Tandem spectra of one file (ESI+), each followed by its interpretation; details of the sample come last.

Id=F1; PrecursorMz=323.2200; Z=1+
155.107 1000 C9H15O2+
151.112 715 C10H15O+
95.086 601 C7H11+
305.212 544 C19H29O3+ loss of H2O
133.101 507 C10H13+
119.086 462 C9H11+
97.065 448 C6H9O+
93.070 434 C7H9+
81.070 417 C6H9+
121.101 404
107.086 382 C8H11+
145.101 379 C11H13+
273.185 367
113.096 343 C7H13O+
ID: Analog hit: FA 18:3;O2 | [M+H-H2O]+ | delta +30.0106 | +CH2O. That gives C19H31O4+. The formula is firmer than the structure. RT = 197 s

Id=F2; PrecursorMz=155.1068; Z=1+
113.096 1000 C7H13O+ loss of C2H2O
97.065 447 C6H9O+ loss of C3H6O
95.086 181 C7H11+ loss of C2H4O2
155.107 115 precursor
113.964 69
114.100 53
67.055 43 C5H7+ loss of C4H8O2
72.937 40
131.975 28
137.096 22
109.101 21
ID: The ion is C9H15O2+. Co-elutes with F1, which gives this ion as a fragment: possibly formed in the source. RT = 199 s

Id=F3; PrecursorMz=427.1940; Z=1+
427.195 1000 precursor
241.105 355 C10H18NaO5+
309.131 323 C14H22NaO6+
209.079 228 C9H14NaO4+
327.142 185 C14H24NaO7+
227.089 139 C9H16NaO5+
223.095 139 C10H16NaO4+
341.158 112
141.052 53 C5H10NaO3+
81.070 28 C6H9+
323.145 23 C15H24NaO6+
310.134 21
101.060 20 C5H9O2+
123.042 18 C5H8NaO2+
ID: C19H32NaO9+; most likely C19H32O9 as [M+Na]+. No structure assigned. RT = 199 s

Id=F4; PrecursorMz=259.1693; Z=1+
259.170 1000 precursor
145.102 445 C11H13+
131.086 391 C10H11+
199.149 255 C15H19+ loss of C2H4O2
117.070 253 C9H9+
157.102 245 C12H13+
81.070 242 C6H9+
241.159 218 C17H21O+ loss of H2O
105.070 207 C8H9+
93.070 200 C7H9+
119.086 194 C9H11+
223.149 189 C17H19+ loss of 2 H2O
143.086 188 C11H11+
159.117 185 C12H15+
ID: The ion is C17H23O2+. RT = 201 s

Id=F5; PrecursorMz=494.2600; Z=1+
69.034 1000 C4H5O+
83.049 753 C5H7O+
101.060 348 C5H9O2+
87.044 267 C4H7O2+
169.086 266 C9H13O3+
155.071 239 C8H11O3+
187.097 109 C9H15O4+
173.082 108 C8H13O4+
273.133 85 C13H21O6+
55.055 84 C4H7+
105.055 64 C4H9O3+
183.102 47 C10H15O3+
95.086 42 C7H11+
191.092 42 C8H15O5+
ID: C22H40NO11+; most likely C22H36O11 as [M+NH4]+. No structure assigned. Likely class: Carboxylic acids and derivatives. RT = 203 s

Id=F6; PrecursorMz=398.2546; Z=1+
105.070 1000 C8H9+
123.081 943 C8H11O+
81.070 676 C6H9+
151.076 576 C9H11O2+
95.086 524 C7H11+
67.055 512 C5H7+
131.086 453 C10H11+
93.070 437 C7H9+
119.086 436 C9H11+
91.054 432 C7H7+
79.054 419 C6H7+
95.049 417 C6H7O+
109.065 390 C7H9O+
147.081 373 C10H11O+
ID: C21H36NO6+; most likely C21H32O6 as [M+NH4]+. No structure assigned. RT = 204 s

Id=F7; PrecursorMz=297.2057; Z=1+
95.086 1000 C7H11+
81.070 821 C6H9+
109.101 480 C8H13+
67.055 432 C5H7+
83.086 392 C6H11+
121.101 350
107.086 302 C8H11+
93.070 300 C7H9+
97.101 240 C7H13+
111.081 233 C7H11O+
119.086 228 C9H11+
123.117 219 C9H15+
135.117 207 C10H15+
125.096 206 C8H13O+
ID: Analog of FA 18:3;O; mass difference +1.9793, +O -CH2. So [M+H]+ of C17H28O4. The link is tentative. RT = 204 s

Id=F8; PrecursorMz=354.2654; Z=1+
150.078 1000 C6H8N5+
354.268 177 precursor
81.070 69 C6H9+
95.086 61 C7H11+
93.070 49 C7H9+
107.086 48 C8H11+
237.110 45
109.065 43
67.055 39
145.101 39
105.070 38
119.086 36
121.101 35
109.101 34
ID: Best ion formula, uncertain: C21H32N5+. RT = 206 s.
Candidates for C21H32N5 [M]+, with the chance of each: 48% CC(C)=CCCC(C)=CCCC(C)=CCn1c[n+](C)c2ncnc(N)c21 | 52% none of these

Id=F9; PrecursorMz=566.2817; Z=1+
69.034 1000 C4H5O+
155.071 337 C8H11O3+
83.049 220 C5H7O+
87.044 137 C4H7O2+
169.086 103 C9H13O3+
173.081 72 C8H13O4+
101.060 69 C5H9O2+
259.117 64 C12H19O6+
191.092 38
86.097 37
155.107 36
95.086 33
81.070 33
277.128 30
ID: C25H44NO13+; most likely C25H40O13 as [M+NH4]+. No structure assigned. RT = 207 s.
Candidates for C25H40O13 [M+NH4]+, with the chance of each: 20% COC(=O)CC(C)OC(=O)CC(C)OC(=O)CC(C)OC(=O)CC(C)OC(=O)CC(C)OC(=O)CC(C)O (in silico) | 80% none of these

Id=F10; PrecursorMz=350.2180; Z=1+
115.076 1000 C6H11O2+
83.049 510 C5H7O+
101.060 469 C5H9O2+
55.055 165 C4H7+
133.086 137 C6H13O3+
73.065 86 C4H9O+
183.102 81 C10H15O3+
215.128 66 C11H19O4+
201.112 58 C10H17O4+
233.139 53 C11H21O5+
119.071 44 C5H11O3+
116.079 28
ID: C16H32NO7+; most likely C16H28O7 as [M+NH4]+. No structure assigned. RT = 210 s

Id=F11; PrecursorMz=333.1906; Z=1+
115.076 1000 C6H11O2+
83.049 597 C5H7O+
101.060 521 C5H9O2+
55.055 285 C4H7+
73.065 144 C4H9O+
133.086 89 C6H13O3+
119.071 28
116.079 28
183.102 27
95.086 21
ID: C16H29O7+; most likely C16H28O7 as [M+H]+. No structure assigned. RT = 211 s

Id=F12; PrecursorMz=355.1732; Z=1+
355.173 1000 precursor
237.110 481 C11H18NaO4+
241.105 250 C10H18NaO5+
81.070 70 C6H9+
95.086 53 C7H11+
93.070 53 C7H9+
121.102 51
141.053 50 C5H10NaO3+
123.081 49 C8H11O+
319.227 48
109.102 44 C8H13+
301.216 44
67.055 42 C5H7+
115.087 41
ID: C16H28NaO7+; most likely C16H28O7 as [M+Na]+. No structure assigned. RT = 211 s

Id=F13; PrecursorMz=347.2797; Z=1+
279.232 1000 C18H31O2+ loss of CH8O3
95.086 782 C7H11+
81.070 727 C6H9+
109.101 514 C8H13+
67.055 364 C5H7+
261.221 360 C18H29O+ loss of CH10O4
123.117 277 C9H15+
121.101 265
135.117 234 C10H15+
69.070 188 C5H9+
93.070 183 C7H9+
107.086 174 C8H11+
243.211 156 C18H27+
161.133 155 C12H17+
ID: C19H39O5+; most likely C19H38O5 as [M+H]+. No structure assigned. RT = 211 s.
Candidates for C19H38O5 [M+H]+, with the chance of each: 4% methyl 9,10,18-trihydroxyoctadecanoate, COC(=O)CCCCCCCC(O)C(O)CCCCCCCCO | 4% 9,18-dihydroxy-10-methoxyoctadecanoic acid, COC(CCCCCCCCO)C(O)CCCCCCCC(=O)O | 4% 10,18-dihydroxy-9-methoxyoctadecanoic acid, COC(CCCCCCCC(=O)O)C(O)CCCCCCCCO | 88% none of these

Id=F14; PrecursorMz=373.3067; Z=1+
115.087 1000 C5H11N2O+
70.066 231 C4H8N+
355.297 89 C20H39N2O3+ loss of H2O
116.071 89 C5H10NO2+
337.285 74 C20H37N2O2+ loss of 2 H2O
81.070 57 C6H9+
373.307 55 precursor
95.086 54 C7H11+
109.101 43 C8H13+
93.070 42 C7H9+
69.070 36
67.055 34
107.086 33
121.102 33
ID: C20H41N2O4+; most likely C20H40N2O4 as [M+H]+. No structure assigned. Likely class: Carboxylic acids and derivatives. RT = 213 s

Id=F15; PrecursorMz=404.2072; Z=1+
105.070 1000 C8H9+
121.065 448 C8H9O+
69.034 122 C4H5O+
147.065 71 C6H11O4+
129.055 65 C6H9O3+
93.070 62 C7H9+
83.049 53 C5H7O+
111.044 42 C6H7O2+
267.123 32
106.073 31
85.029 29
119.049 24
ID: C22H30NO6+; most likely C22H26O6 as [M+NH4]+. No structure assigned. RT = 213 s.
Candidates for C22H26O6 [M+NH4]+, with the chance of each: 47% Cc1ccc(C2OC3COC(c4ccc(C)cc4)OC3C(C(O)CO)O2)cc1 | 9% Cc1ccc(C2OCC(C(O)C(O)C3COC(c4ccc(C)cc4)O3)O2)cc1 | 4% Cc1ccccc1C1OC2COC(c3ccccc3C)OC2C(C(O)CO)O1 | 3% Cc1ccc(C2OCC(C3OC(c4ccc(C)cc4)OC3C(O)CO)O2)cc1 | 37% none of these

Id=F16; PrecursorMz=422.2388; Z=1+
83.049 1000 C5H7O+
101.060 670 C5H9O2+
69.034 490 C4H5O+
169.086 222 C9H13O3+
115.076 212 C6H11O2+
87.044 173 C4H7O2+
119.071 140 C5H11O3+
201.112 134 C10H17O4+
187.097 120 C9H15O4+
59.050 107 C3H7O+
55.055 95 C4H7+
219.123 84 C10H19O5+
183.102 58 C10H15O3+
155.071 50 C8H11O3+
ID: C19H36NO9+; most likely C19H32O9 as [M+NH4]+. No structure assigned. RT = 214 s

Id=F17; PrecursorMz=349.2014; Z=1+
349.200 1000 precursor
97.065 778 C6H9O+
125.060 773 C7H9O2+
81.070 698 C6H9+
93.070 695 C7H9+
131.086 666 C10H11+
95.086 540 C7H11+
105.070 520 C8H9+
107.086 510 C8H11+
145.101 481 C11H13+
91.054 478 C7H7+
67.055 462 C5H7+
79.055 462 C6H7+
119.086 456 C9H11+
ID: The ion is C20H29O5+. RT = 216 s

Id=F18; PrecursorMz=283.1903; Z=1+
265.180 1000 C16H25O3+ loss of H2O
95.086 276 C7H11+
81.070 247 C6H9+
109.101 193 C8H13+
67.055 167 C5H7+
247.169 145 C16H23O2+ loss of 2 H2O
93.070 143 C7H9+
219.175 116
111.081 114 C7H11O+
121.101 110
99.081 107
71.050 105
107.086 105 C8H11+
71.086 96
ID: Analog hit: FA 18:2;O3 | [M+H-H2O]+ | delta -28.0313 | -C2H4. Ion formula C16H27O4+. The formula is firmer than the structure. RT = 216 s

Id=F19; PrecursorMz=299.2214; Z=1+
137.060 1000 C8H9O2+
267.159 621
121.101 467
249.185 458 C16H25O2+ loss of CH6O2
95.086 437 C7H11+
81.070 421 C6H9+
249.148 377
107.086 359 C8H11+
93.070 356 C7H9+
281.213 315 C17H29O3+ loss of H2O
109.101 307 C8H13+
67.055 284 C5H7+
133.101 261 C10H13+
83.086 253 C6H11+
ID: The ion is C17H31O4+. RT = 217 s

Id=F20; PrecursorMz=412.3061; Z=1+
95.086 1000 C7H11+
107.086 808 C8H11+
81.070 772 C6H9+
133.101 731 C10H13+
119.086 700 C9H11+
109.102 669 C8H13+
69.070 664 C5H9+
93.070 654 C7H9+
121.101 573
131.086 541 C10H11+
105.070 520 C8H9+
79.054 498 C6H7+
109.065 485 C7H9O+
133.065 478 C9H9O+
ID: The ion is C23H42NO5+. RT = 221 s

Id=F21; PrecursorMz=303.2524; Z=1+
95.086 1000 C7H11+
81.070 847 C6H9+
97.101 814 C7H13+
267.196 811
69.070 786 C5H9+
217.196 743 C16H25+ loss of CH10O4
83.086 671 C6H11+
135.117 664 C10H15+
121.101 643
235.206 627 C16H27O+ loss of CH8O3
109.101 605 C8H13+
133.101 519 C10H13+
151.112 432 C10H15O+
67.055 398 C5H7+
ID: C17H35O4+; most likely C17H34O4 as [M+H]+. No structure assigned. RT = 223 s

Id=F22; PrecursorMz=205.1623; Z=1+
205.162 1000 precursor
71.086 437 C5H11+
121.068 411 C5H13OS+ loss of C6H12
85.101 389 C6H13+
135.084 276 C6H15OS+ loss of C5H10
57.070 225 C4H9+
69.070 99 C5H9+
55.055 55 C4H7+
83.086 49 C6H11+
145.102 37
121.101 37
79.022 31 C2H7OS+
131.086 23
163.115 20 C8H19OS+ loss of C3H6
ID: C11H25OS+; most likely C11H24OS as [M+H]+. No structure assigned. RT = 224 s

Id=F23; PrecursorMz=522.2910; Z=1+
83.049 1000 C5H7O+
101.060 523 C5H9O2+
69.034 203 C4H5O+
183.102 137 C10H15O3+
169.086 132 C9H13O3+
55.055 79 C4H7+
187.097 69 C9H15O4+
201.112 64 C10H17O4+
87.044 56 C4H7O2+
287.149 41 C14H23O6+
119.070 28
205.107 23
219.123 20
ID: C24H44NO11+; most likely C24H40O11 as [M+NH4]+. No structure assigned. Likely class: Carboxylic acids and derivatives. RT = 224 s

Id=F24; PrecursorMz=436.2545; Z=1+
83.049 1000 C5H7O+
115.076 568 C6H11O2+
101.060 415 C5H9O2+
69.034 154 C4H5O+
55.055 124 C4H7+
183.102 105 C10H15O3+
169.086 94 C9H13O3+
215.128 79 C11H19O4+
187.097 57 C9H15O4+
87.044 55 C4H7O2+
133.086 51 C6H13O3+
233.138 49 C11H21O5+
73.065 42 C4H9O+
201.112 41 C10H17O4+
ID: C20H38NO9+; most likely C20H34O9 as [M+NH4]+. No structure assigned. RT = 226 s

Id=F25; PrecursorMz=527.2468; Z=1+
527.247 1000 precursor
309.131 573 C14H22NaO6+
241.105 321 C10H18NaO5+
223.095 312 C10H16NaO4+
209.079 258 C9H14NaO4+
341.158 243
409.184 207
327.142 162 C14H24NaO7+
323.147 143 C15H24NaO6+
427.194 142
141.052 48 C5H10NaO3+
81.070 48 C6H9+
441.210 47
227.089 46 C9H16NaO5+
ID: C24H40NaO11+; most likely C24H40O11 as [M+Na]+. No structure assigned. RT = 226 s

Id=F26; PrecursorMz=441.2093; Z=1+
441.210 1000 precursor
323.147 405 C15H24NaO6+
237.110 244 C11H18NaO4+
223.095 228 C10H16NaO4+
227.090 209 C9H16NaO5+
241.105 179 C10H18NaO5+
327.142 124 C14H24NaO7+
209.079 79 C9H14NaO4+
155.107 59 C9H15O2+
81.070 50 C6H9+
95.086 49 C7H11+
341.157 44 C15H26NaO7+
141.052 41 C5H10NaO3+
109.101 35 C8H13+
ID: C20H34NaO9+; most likely C20H34O9 as [M+Na]+. No structure assigned. RT = 227 s

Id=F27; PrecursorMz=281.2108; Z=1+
179.107 1000 C11H15O2+
249.185 563 C16H25O2+ loss of CH4O
281.213 483 precursor
95.086 478 C7H11+
137.096 447 C9H13O+
81.070 406 C6H9+
133.101 404 C10H13+
109.101 347 C8H13+
107.086 337 C8H11+
93.070 331 C7H9+
69.070 331 C5H9+
83.086 324 C6H11+
119.086 283 C9H11+
67.054 275 C5H7+
ID: The ion is C17H29O3+. RT = 229 s

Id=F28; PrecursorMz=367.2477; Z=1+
367.247 1000 precursor
101.060 424 C5H9O2+
129.055 360 C6H9O3+
81.070 297 C6H9+
93.070 266 C7H9+
95.086 250 C7H11+
121.101 211
149.096 204 C10H13O+
131.086 204 C10H11+
107.086 199 C8H11+
119.086 190 C9H11+
67.055 188 C5H7+
187.148 186 C14H19+
105.070 186 C8H9+
ID: The ion is C21H35O5+. RT = 229 s

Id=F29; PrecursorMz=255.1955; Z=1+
127.076 1000 C7H11O2+
95.086 378 C7H11+
237.185 296 C15H25O2+ loss of H2O
109.101 285 C8H13+
81.070 237 C6H9+
57.070 195 C4H9+
85.065 191 C5H9O+
135.117 190 C10H15+
113.096 189 C7H13O+
67.055 187 C5H7+
141.091 147 C8H13O2+
121.101 136
123.117 117 C9H15+
111.081 114 C7H11O+
ID: The ion is C15H27O3+. RT = 237 s

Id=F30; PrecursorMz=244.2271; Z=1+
62.061 1000 C2H8NO+
71.086 313 C5H11+
99.081 288 C6H11O+
95.086 262 C7H11+
81.070 203 C6H9+
109.101 193 C8H13+
202.087 162
227.201 152 C14H27O2+ loss of NH3
97.101 148 C7H13+
83.086 134 C6H11+
57.070 130 C4H9+
123.117 126 C9H15+
244.227 111 precursor
67.055 103 C5H7+
ID: [M+H]+ of NAE 12:0, C14H29NO2 (rule-based lipid annotation). RT = 238 s

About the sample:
Source given for the study: environmental samples
Mass spectrometer: Q Exactive
Preparation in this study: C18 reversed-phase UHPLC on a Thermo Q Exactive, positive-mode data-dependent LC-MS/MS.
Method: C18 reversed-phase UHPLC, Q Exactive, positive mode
Dataset: EMP 500 Metabolomics
MassIVE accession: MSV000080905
